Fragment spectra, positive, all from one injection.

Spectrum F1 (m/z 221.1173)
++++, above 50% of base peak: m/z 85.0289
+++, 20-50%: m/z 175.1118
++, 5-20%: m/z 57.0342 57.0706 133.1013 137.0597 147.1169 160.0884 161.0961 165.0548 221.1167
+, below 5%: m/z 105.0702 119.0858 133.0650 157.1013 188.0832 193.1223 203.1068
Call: The ion is C13H17O3+. Estimated probability 1.00. It comes off at 598 s.
Fragment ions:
  221.1167: C13H17O3+ precursor
  193.1223: C12H17O2+ loss of CO
  175.1118: C12H15O+ loss of CH2O2
  165.0548: C9H9O3+ loss of C4H8
  161.0961: C11H13O+ loss of C2H4O2
  147.1169: C11H15+ loss of C2H2O3
  137.0597: C8H9O2+ loss of C5H8O
  133.1013: C10H13+ loss of C3H4O3
  119.0858: C9H11+
  85.0289: C4H5O2+
  57.0706: C4H9+
  57.0342: C3H5O+

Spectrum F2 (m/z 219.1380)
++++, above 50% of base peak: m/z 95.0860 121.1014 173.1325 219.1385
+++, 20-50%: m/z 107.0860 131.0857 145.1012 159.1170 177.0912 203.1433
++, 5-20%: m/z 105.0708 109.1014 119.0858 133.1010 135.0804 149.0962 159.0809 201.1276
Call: The ion is C14H19O2+. Estimated probability 0.99. It comes off at 600 s.
Fragment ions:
  219.1385: C14H19O2+ precursor
  201.1276: C14H17O+ loss of H2O
  177.0912: C11H13O2+ loss of C3H6
  173.1325: C13H17+ loss of CH2O2
  159.1170: C12H15+ loss of C2H4O2
  159.0809: C11H11O+ loss of C3H8O
  149.0962: C10H13O+ loss of C4H6O
  145.1012: C11H13+ loss of C3H6O2
  135.0804: C9H11O+ loss of C5H8O
  133.1010: C10H13+ loss of C4H6O2
  131.0857: C10H11+ loss of C4H8O2
  121.1014: C9H13+ loss of C5H6O2
  119.0858: C9H11+
  109.1014: C8H13+
  107.0860: C8H11+
  105.0708: C8H9+
  95.0860: C7H11+

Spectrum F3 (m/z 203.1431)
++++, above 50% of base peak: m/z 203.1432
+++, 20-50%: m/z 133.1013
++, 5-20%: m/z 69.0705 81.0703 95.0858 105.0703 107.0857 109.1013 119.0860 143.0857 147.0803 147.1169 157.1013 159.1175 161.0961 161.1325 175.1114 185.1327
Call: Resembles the [M+H-2H2O]+ spectrum of Dihydrojasmonic Acid (CCCCCC1C(=O)CCC1CC(=O)O, m/z 177.1274); the precursor differs by +C2H2. Ion formula C14H19O+. Likely change: C2H2 more (two carbons and a double bond). The scaffold is a hypothesis. It comes off at 600 s.
Fragment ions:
  203.1432: C14H19O+ precursor
  185.1327: C14H17+ loss of H2O
  175.1114: C12H15O+ loss of C2H4
  161.1325: C12H17+ loss of C2H2O
  161.0961: C11H13O+ loss of C3H6
  159.1175: C12H15+ loss of C2H4O
  157.1013: C12H13+ loss of C2H6O
  147.1169: C11H15+ loss of C3H4O
  147.0803: C10H11O+ loss of C4H8
  143.0857: C11H11+ loss of C3H8O
  133.1013: C10H13+ loss of C4H6O
  119.0860: C9H11+ loss of C5H8O
  109.1013: C8H13+ loss of C6H6O
  107.0857: C8H11+ loss of C6H8O
  105.0703: C8H9+ loss of C6H10O
  95.0858: C7H11+
  81.0703: C6H9+
  69.0705: C5H9+

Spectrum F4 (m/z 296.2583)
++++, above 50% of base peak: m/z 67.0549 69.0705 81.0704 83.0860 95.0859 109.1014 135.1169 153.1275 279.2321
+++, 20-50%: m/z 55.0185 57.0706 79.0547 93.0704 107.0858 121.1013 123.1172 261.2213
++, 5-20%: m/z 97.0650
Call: The ion is C18H34NO2+. Estimated probability 1.00. It comes off at 597 s.
Fragment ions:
  279.2321: C18H31O2+ loss of NH3
  261.2213: C18H29O+ loss of H2O + NH3
  153.1275: C10H17O+
  135.1169: C10H15+
  123.1172: C9H15+
  121.1013: C9H13+
  109.1014: C8H13+
  107.0858: C8H11+
  97.0650: C6H9O+
  95.0859: C7H11+
  93.0704: C7H9+
  83.0860: C6H11+
  81.0704: C6H9+
  79.0547: C6H7+
  69.0705: C5H9+
  67.0549: C5H7+
  57.0706: C4H9+
  55.0185: C3H3O+

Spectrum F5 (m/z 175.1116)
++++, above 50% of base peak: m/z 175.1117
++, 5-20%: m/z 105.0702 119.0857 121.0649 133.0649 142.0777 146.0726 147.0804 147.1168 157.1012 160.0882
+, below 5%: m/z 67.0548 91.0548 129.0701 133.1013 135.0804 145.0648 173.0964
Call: The ion is C12H15O+. Estimated probability 1.00. It comes off at 602 s.
Fragment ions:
  175.1117: C12H15O+ precursor
  160.0882: C11H12O+•
  157.1012: C12H13+ loss of H2O
  147.1168: C11H15+ loss of CO
  147.0804: C10H11O+ loss of C2H4
  146.0726: C10H10O+•
  145.0648: C10H9O+ loss of C2H6
  142.0777: C11H10+•
  135.0804: C9H11O+ loss of C3H4
  133.1013: C10H13+ loss of C2H2O
  133.0649: C9H9O+ loss of C3H6
  129.0701: C10H9+ loss of C2H6O
  121.0649: C8H9O+ loss of C4H6
  119.0857: C9H11+ loss of C3H4O
  105.0702: C8H9+ loss of C4H6O
  91.0548: C7H7+ loss of C5H8O
  67.0548: C5H7+

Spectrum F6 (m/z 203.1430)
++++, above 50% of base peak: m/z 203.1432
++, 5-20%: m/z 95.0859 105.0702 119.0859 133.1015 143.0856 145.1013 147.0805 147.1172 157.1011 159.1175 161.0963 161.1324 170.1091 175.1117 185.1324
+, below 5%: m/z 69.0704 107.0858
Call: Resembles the [M+H-H2O]+ spectrum of 8a-methyl-3,5-dimethylidene-dodecahydronaphtho[2,3-b]furan-2-one (C=C1C(=O)OC2CC3(C)CCCC(=C)C3CC12, m/z 215.1430); the precursor differs by -C. That gives C14H19O+. The scaffold is a hypothesis. It comes off at 593 s.
Fragment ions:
  203.1432: C14H19O+ precursor
  185.1324: C14H17+ loss of H2O
  175.1117: C12H15O+ loss of C2H4
  170.1091: C13H14+•
  161.1324: C12H17+ loss of C2H2O
  161.0963: C11H13O+ loss of C3H6
  159.1175: C12H15+ loss of C2H4O
  157.1011: C12H13+ loss of C2H6O
  147.1172: C11H15+ loss of C3H4O
  147.0805: C10H11O+ loss of C4H8
  145.1013: C11H13+ loss of C3H6O
  143.0856: C11H11+ loss of C3H8O
  133.1015: C10H13+ loss of C4H6O
  119.0859: C9H11+ loss of C5H8O
  107.0858: C8H11+ loss of C6H8O
  105.0702: C8H9+ loss of C6H10O
  95.0859: C7H11+
  69.0704: C5H9+

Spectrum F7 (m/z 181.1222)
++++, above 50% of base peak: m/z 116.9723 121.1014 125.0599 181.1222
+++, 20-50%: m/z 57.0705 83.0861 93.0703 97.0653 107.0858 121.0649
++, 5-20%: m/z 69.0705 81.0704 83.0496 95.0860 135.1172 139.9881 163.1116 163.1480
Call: C11H17O2+; most likely C11H16O2 as [M+H]+. No structure assigned. Estimated probability 0.91. It comes off at 593 s.
Fragment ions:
  181.1222: C11H17O2+ precursor
  163.1116: C11H15O+ loss of H2O
  135.1172: C10H15+ loss of CH2O2
  125.0599: C7H9O2+ loss of C4H8
  121.1014: C9H13+ loss of C2H4O2
  121.0649: C8H9O+ loss of C3H8O
  107.0858: C8H11+ loss of C3H6O2
  97.0653: C6H9O+ loss of C5H8O
  95.0860: C7H11+ loss of C4H6O2
  93.0703: C7H9+ loss of C4H8O2
  83.0861: C6H11+ loss of C5H6O2
  83.0496: C5H7O+ loss of C6H10O
  81.0704: C6H9+
  69.0705: C5H9+
  57.0705: C4H9+

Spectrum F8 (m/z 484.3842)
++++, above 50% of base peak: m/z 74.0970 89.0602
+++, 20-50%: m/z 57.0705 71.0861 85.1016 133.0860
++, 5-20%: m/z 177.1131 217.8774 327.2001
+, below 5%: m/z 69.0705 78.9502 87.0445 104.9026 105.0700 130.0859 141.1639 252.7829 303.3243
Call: The ion is C24H54NO8+. Likely class: Organooxygen compounds. Estimated probability 0.92. It comes off at 589 s.
Fragment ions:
  177.1131: C8H17O4+
  133.0860: C6H13O3+
  89.0602: C4H9O2+
  85.1016: C6H13+
  71.0861: C5H11+
  57.0705: C4H9+

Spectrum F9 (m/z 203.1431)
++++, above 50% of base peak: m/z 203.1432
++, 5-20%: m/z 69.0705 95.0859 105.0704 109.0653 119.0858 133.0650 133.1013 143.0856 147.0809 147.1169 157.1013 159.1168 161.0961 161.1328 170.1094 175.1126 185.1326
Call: The ion is C14H19O+. Estimated probability 1.00. It comes off at 586 s.
Fragment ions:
  203.1432: C14H19O+ precursor
  185.1326: C14H17+ loss of H2O
  175.1126: C12H15O+ loss of C2H4
  170.1094: C13H14+•
  161.1328: C12H17+ loss of C2H2O
  161.0961: C11H13O+ loss of C3H6
  159.1168: C12H15+ loss of C2H4O
  157.1013: C12H13+ loss of C2H6O
  147.1169: C11H15+ loss of C3H4O
  147.0809: C10H11O+ loss of C4H8
  143.0856: C11H11+ loss of C3H8O
  133.1013: C10H13+ loss of C4H6O
  133.0650: C9H9O+ loss of C5H10
  119.0858: C9H11+ loss of C5H8O
  109.0653: C7H9O+ loss of C7H10
  105.0704: C8H9+ loss of C6H10O
  95.0859: C7H11+
  69.0705: C5H9+

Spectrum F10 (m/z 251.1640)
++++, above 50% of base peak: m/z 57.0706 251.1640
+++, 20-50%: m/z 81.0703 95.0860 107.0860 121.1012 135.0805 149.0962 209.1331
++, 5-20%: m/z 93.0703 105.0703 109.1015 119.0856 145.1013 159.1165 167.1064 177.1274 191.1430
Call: The ion is C15H23O3+. Estimated probability 1.00. It comes off at 592 s.
Fragment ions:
  251.1640: C15H23O3+ precursor
  191.1430: C13H19O+ loss of C2H4O2
  177.1274: C12H17O+ loss of C3H6O2
  167.1064: C10H15O2+ loss of C5H8O
  159.1165: C12H15+ loss of C3H8O3
  149.0962: C10H13O+
  145.1013: C11H13+
  135.0805: C9H11O+
  121.1012: C9H13+
  119.0856: C9H11+
  109.1015: C8H13+
  107.0860: C8H11+
  105.0703: C8H9+
  95.0860: C7H11+
  93.0703: C7H9+
  81.0703: C6H9+
  57.0706: C4H9+

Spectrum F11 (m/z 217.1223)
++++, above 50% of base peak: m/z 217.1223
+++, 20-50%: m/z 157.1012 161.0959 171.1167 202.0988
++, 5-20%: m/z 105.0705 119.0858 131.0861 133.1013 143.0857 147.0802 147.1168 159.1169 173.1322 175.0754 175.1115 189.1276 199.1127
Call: The ion is C14H17O2+. Estimated probability 1.00. It comes off at 585 s.
Fragment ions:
  217.1223: C14H17O2+ precursor
  202.0988: C13H14O2+•
  199.1127: C14H15O+ loss of H2O
  189.1276: C13H17O+ loss of CO
  175.1115: C12H15O+ loss of C2H2O
  175.0754: C11H11O2+ loss of C3H6
  173.1322: C13H17+ loss of CO2
  171.1167: C13H15+ loss of CH2O2
  161.0959: C11H13O+ loss of C3H4O
  159.1169: C12H15+ loss of C2H2O2
  157.1012: C12H13+ loss of C2H4O2
  147.1168: C11H15+ loss of C3H2O2
  147.0802: C10H11O+ loss of C4H6O
  143.0857: C11H11+ loss of C3H6O2
  133.1013: C10H13+ loss of C4H4O2
  131.0861: C10H11+ loss of C4H6O2
  119.0858: C9H11+ loss of C5H6O2
  105.0705: C8H9+

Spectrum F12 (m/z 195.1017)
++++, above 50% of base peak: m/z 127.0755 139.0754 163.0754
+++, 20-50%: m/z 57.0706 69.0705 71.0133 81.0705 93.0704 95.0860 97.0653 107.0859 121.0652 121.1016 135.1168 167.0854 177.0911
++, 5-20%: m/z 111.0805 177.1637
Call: The ion is C11H15O3+. Estimated probability 1.00. It comes off at 607 s.
Fragment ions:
  177.0911: C11H13O2+ loss of H2O
  163.0754: C10H11O2+ loss of CH4O
  139.0754: C8H11O2+ loss of C3H4O
  127.0755: C7H11O2+ loss of C4H4O
  121.1016: C9H13+ loss of C2H2O3
  121.0652: C8H9O+ loss of C3H6O2
  111.0805: C7H11O+ loss of C4H4O2
  107.0859: C8H11+ loss of C3H4O3
  97.0653: C6H9O+ loss of C5H6O2
  95.0860: C7H11+
  93.0704: C7H9+
  81.0705: C6H9+
  71.0133: C3H3O2+
  69.0705: C5H9+
  57.0706: C4H9+

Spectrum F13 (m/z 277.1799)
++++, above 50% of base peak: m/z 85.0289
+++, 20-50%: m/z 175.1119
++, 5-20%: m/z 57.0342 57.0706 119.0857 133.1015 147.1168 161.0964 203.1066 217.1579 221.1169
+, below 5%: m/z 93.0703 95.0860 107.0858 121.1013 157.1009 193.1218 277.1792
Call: The ion is C17H25O3+. Estimated probability 0.99. It comes off at 598 s.
Fragment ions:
  277.1792: C17H25O3+ precursor
  221.1169: C13H17O3+ loss of C4H8
  203.1066: C13H15O2+ loss of C4H10O
  175.1119: C12H15O+
  161.0964: C11H13O+
  157.1009: C12H13+
  147.1168: C11H15+
  133.1015: C10H13+
  121.1013: C9H13+
  119.0857: C9H11+
  95.0860: C7H11+
  85.0289: C4H5O2+
  57.0706: C4H9+
  57.0342: C3H5O+

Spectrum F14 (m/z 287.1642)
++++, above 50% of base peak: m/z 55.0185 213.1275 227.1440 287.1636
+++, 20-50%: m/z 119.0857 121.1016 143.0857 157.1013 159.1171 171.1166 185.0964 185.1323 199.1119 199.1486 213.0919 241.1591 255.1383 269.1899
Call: The ion is C18H23O3+. Estimated probability 0.99. It comes off at 586 s.
Fragment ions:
  287.1636: C18H23O3+ precursor
  255.1383: C17H19O2+ loss of CH4O
  241.1591: C17H21O+ loss of CH2O2
  227.1440: C16H19O+ loss of C2H4O2
  213.1275: C15H17O+ loss of C3H6O2
  213.0919: C14H13O2+ loss of C4H10O
  199.1486: C15H19+ loss of C3H4O3
  199.1119: C14H15O+ loss of C4H8O2
  185.1323: C14H17+
  185.0964: C13H13O+
  171.1166: C13H15+
  159.1171: C12H15+
  157.1013: C12H13+
  143.0857: C11H11+
  121.1016: C9H13+
  119.0857: C9H11+
  55.0185: C3H3O+

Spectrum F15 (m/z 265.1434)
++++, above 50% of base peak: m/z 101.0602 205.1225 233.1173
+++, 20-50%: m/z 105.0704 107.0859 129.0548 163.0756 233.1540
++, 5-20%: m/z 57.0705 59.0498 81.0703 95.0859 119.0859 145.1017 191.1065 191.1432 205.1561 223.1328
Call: C15H21O4+; most likely C15H20O4 as [M+H]+. No structure assigned. Estimated probability 0.97. It comes off at 584 s.
Fragment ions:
  233.1173: C14H17O3+ loss of CH4O
  223.1328: C13H19O3+ loss of C2H2O
  205.1225: C13H17O2+ loss of C2H4O2
  191.1432: C13H19O+ loss of C2H2O3
  191.1065: C12H15O2+ loss of C3H6O2
  163.0756: C10H11O2+
  145.1017: C11H13+
  129.0548: C6H9O3+
  119.0859: C9H11+
  107.0859: C8H11+
  105.0704: C8H9+
  101.0602: C5H9O2+
  95.0859: C7H11+
  81.0703: C6H9+
  59.0498: C3H7O+
  57.0705: C4H9+

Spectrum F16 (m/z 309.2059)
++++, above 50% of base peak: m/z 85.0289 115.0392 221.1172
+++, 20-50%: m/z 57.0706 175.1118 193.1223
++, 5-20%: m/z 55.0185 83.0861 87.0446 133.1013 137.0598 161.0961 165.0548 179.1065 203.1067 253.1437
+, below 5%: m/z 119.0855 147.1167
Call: C18H29O4+; most likely C18H28O4 as [M+H]+. No structure assigned. Estimated probability 0.83. It comes off at 597 s.
Fragment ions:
  253.1437: C14H21O4+ loss of C4H8
  221.1172: C13H17O3+ loss of C5H12O
  193.1223: C12H17O2+
  179.1065: C11H15O2+
  175.1118: C12H15O+
  165.0548: C9H9O3+
  161.0961: C11H13O+
  147.1167: C11H15+
  137.0598: C8H9O2+
  133.1013: C10H13+
  119.0855: C9H11+
  115.0392: C5H7O3+
  87.0446: C4H7O2+
  85.0289: C4H5O2+
  83.0861: C6H11+
  57.0706: C4H9+
  55.0185: C3H3O+

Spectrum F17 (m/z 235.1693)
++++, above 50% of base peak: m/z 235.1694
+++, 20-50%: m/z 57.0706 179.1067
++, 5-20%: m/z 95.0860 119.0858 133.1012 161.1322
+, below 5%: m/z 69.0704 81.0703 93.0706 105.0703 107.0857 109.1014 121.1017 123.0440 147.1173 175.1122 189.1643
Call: C15H23O2+; most likely C15H22O2 as [M+H]+. No structure assigned. Estimated probability 1.00. It comes off at 604 s.
Ranked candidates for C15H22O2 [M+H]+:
  3,5-Ditert-butyl-4-hydroxybenzaldehyde, CC(C)(C)c1cc(C=O)cc(C(C)(C)C)c1O (0.27)
  3,5-Di-tert-butylsalicylaldehyde, CC(C)(C)c1cc(C=O)c(O)c(C(C)(C)C)c1 (0.08)
  3,5-Di-tert-butylbenzoic acid, CC(C)(C)c1cc(C(=O)O)cc(C(C)(C)C)c1 (0.04)
  other (0.61)
Fragment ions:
  235.1694: C15H23O2+ precursor
  189.1643: C14H21+ loss of CH2O2
  179.1067: C11H15O2+ loss of C4H8
  175.1122: C12H15O+ loss of C3H8O
  161.1322: C12H17+ loss of C3H6O2
  147.1173: C11H15+ loss of C4H8O2
  133.1012: C10H13+
  123.0440: C7H7O2+
  121.1017: C9H13+
  119.0858: C9H11+
  109.1014: C8H13+
  107.0857: C8H11+
  105.0703: C8H9+
  95.0860: C7H11+
  93.0706: C7H9+
  81.0703: C6H9+
  69.0704: C5H9+
  57.0706: C4H9+

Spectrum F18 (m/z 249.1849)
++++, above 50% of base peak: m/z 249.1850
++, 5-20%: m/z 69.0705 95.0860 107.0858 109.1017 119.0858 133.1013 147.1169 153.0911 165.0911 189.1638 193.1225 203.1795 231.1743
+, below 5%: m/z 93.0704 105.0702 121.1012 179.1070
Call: The ion is C16H25O2+. Estimated probability 1.00. It comes off at 596 s.
Fragment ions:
  249.1850: C16H25O2+ precursor
  231.1743: C16H23O+ loss of H2O
  203.1795: C15H23+ loss of CH2O2
  193.1225: C12H17O2+ loss of C4H8
  189.1638: C14H21+ loss of C2H4O2
  179.1070: C11H15O2+ loss of C5H10
  165.0911: C10H13O2+ loss of C6H12
  153.0911: C9H13O2+ loss of C7H12
  147.1169: C11H15+
  133.1013: C10H13+
  121.1012: C9H13+
  119.0858: C9H11+
  109.1017: C8H13+
  107.0858: C8H11+
  105.0702: C8H9+
  95.0860: C7H11+
  93.0704: C7H9+
  69.0705: C5H9+

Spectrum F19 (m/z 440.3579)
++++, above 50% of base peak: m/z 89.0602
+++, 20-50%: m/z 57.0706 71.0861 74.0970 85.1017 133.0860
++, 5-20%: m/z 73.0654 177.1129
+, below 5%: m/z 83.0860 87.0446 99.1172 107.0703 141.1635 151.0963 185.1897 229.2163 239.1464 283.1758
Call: The ion is C22H50NO7+. Estimated probability 1.00. It comes off at 595 s.
Fragment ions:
  283.1758: C12H27O7+
  177.1129: C8H17O4+
  133.0860: C6H13O3+
  89.0602: C4H9O2+
  85.1017: C6H13+
  73.0654: C4H9O+
  71.0861: C5H11+
  57.0706: C4H9+

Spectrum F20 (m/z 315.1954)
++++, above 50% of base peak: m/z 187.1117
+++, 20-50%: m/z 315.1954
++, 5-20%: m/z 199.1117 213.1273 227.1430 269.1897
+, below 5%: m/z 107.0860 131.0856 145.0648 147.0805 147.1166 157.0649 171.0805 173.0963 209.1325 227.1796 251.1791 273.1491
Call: Putatively 1,4a-dimethyl-9-oxo-7-propan-2-yl-3,4,10,10a-tetrahydro-2H-phenanthrene-1-carboxylic acid (C20H26O3, [M+H]+): CC(C)c1ccc2c(c1)C(=O)CC1C(C)(C(=O)O)CCCC21C. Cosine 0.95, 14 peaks. It comes off at 588 s.
Fragment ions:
  315.1954: C20H27O3+ precursor
  273.1491: C17H21O3+ loss of C3H6
  269.1897: C19H25O+ loss of CH2O2
  251.1791: C19H23+ loss of CH2O2 + H2O
  227.1796: C17H23+ loss of C3H4O3
  227.1430: C16H19O+ loss of C4H8O2
  213.1273: C15H17O+
  209.1325: C16H17+
  199.1117: C14H15O+
  187.1117: C13H15O+
  173.0963: C12H13O+
  171.0805: C12H11O+
  147.0805: C10H11O+
  145.0648: C10H9O+
  131.0856: C10H11+

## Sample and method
Source given for the study: environmental samples
MS platform: Q Exactive HF
Preparation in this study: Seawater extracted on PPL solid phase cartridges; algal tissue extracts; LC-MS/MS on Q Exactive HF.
This injection: extract: PPL solid phase extraction; setting: kelp forest site 1; material: seawater dissolved organic matter; water position: Benthos
Study: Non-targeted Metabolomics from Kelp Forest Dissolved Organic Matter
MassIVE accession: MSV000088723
